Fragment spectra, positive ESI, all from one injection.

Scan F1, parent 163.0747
87.044: 6.3 [C4H7O2+ (C6H4 lost)]
89.059: 8.4
95.051: 5.7
97.986: 5.7
105.012: 4.5
105.033: 100.0 [C7H5O+ (C3H6O lost)]
106.040: 12.2
108.034: 5.4
121.065: 6.6 [C8H9O+ (C2H2O lost)]
131.054: 7.0
163.074: 81.4 [C10H11O2+ (precursor)]
Best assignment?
Ion formula C10H11O2+; adduct and structure open. RT = 3.1 min.
Candidates for C10H10O2 [M+H]+, with the chance of each: Benzoylacetone, CC(=O)CC(=O)c1ccccc1, p=29%; Allyl benzoate, C=CCOC(=O)c1ccccc1, p=10%; not listed, p=61%

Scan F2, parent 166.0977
79.054: 4.5 [C6H7+ (C2H5N3O lost)]
83.062: 8.7
84.960: 20.3
106.035: 3.4
124.061: 4.1
124.086: 76.1 [C6H10N3+ (C2H2O lost)]
125.081: 12.6
125.987: 7.3
129.977: 4.7
148.087: 3.4 [C8H10N3+ (H2O lost)]
149.066: 5.1
162.005: 8.9
166.097: 100.0 [C8H12N3O+ (precursor)]
Annotation?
Ion C8H12N3O+, likely [M+H]+ of C8H11N3O; structure open. RT = 6.6 min.
Candidates for C8H11N3O [M+H]+, with the chance of each: N-(4,6-dimethylpyrimidin-2-yl)acetamide, CC(=O)Nc1nc(C)cc(C)n1, p=30%; not listed, p=70%

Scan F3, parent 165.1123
83.061: 14.1 [C4H7N2+ (C4H6N2 lost)]
107.054: 4.5
110.095: 3.3
119.953: 4.2
123.091: 3.3
124.065: 4.5
124.088: 100.0 [C6H10N3+ (C2H3N lost)]
125.081: 7.3 [C5H9N4+ (C3H4 lost)]
126.070: 4.0
142.967: 3.5
148.086: 14.8
165.112: 41.7 [C8H13N4+ (precursor)]
Best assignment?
Ion formula C8H13N4+; adduct and structure open. RT = 7.6 min

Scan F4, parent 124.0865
83.060: 1.2 [C4H7N2+ (C2H3N lost)]
104.953: 0.6
107.059: 1.1 [C6H7N2+ (NH3 lost)]
124.087: 100.0 [C6H10N3+ (precursor)]
Annotation?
Ion formula C6H10N3+; adduct and structure open. RT = 8.1 min

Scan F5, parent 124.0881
83.061: 0.9 [C4H7N2+ (C2H3N lost)]
107.061: 0.8 [C6H7N2+ (NH3 lost)]
124.087: 100.0 [C6H10N3+ (precursor)]
What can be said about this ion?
Ion formula C6H10N3+; adduct and structure open. RT = 8.1 min

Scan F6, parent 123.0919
75.018: 1.9
79.055: 2.0 [C6H7+ (CH4N2 lost)]
81.058: 2.7
82.066: 1.3 [C5H8N+ (C2H3N lost)]
82.938: 1.8
83.061: 11.1 [C4H7N2+ (C3H4 lost)]
85.076: 2.3 [C4H9N2+ (C3H2 lost)]
97.077: 2.0 [C5H9N2+ (C2H2 lost)]
100.948: 1.9
103.128: 1.5
105.953: 5.2
107.064: 4.1
108.942: 1.7
113.952: 1.5
123.091: 100.0 [C7H11N2+ (precursor)]
Annotation?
Ion C7H11N2+, likely [M+H]+ of C7H10N2; structure open. RT = 9.7 min.
Candidates for C7H10N2 [M+H]+, with the chance of each: 2-ethyl-6-methylpyrazine, CCc1cncc(C)n1, p=17%; 1-methyl-3-methylidene-2H-pyridin-4-imine, C=C1CN(C)C=CC1=N, p=5%; 2-Ethyl-3-methylpyrazine, 9CI, CCc1nccnc1C, p=4%; not listed, p=74%

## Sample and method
MS platform: impact
Method: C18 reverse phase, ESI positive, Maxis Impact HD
Run type: blank
Title: Malawi Legume Study
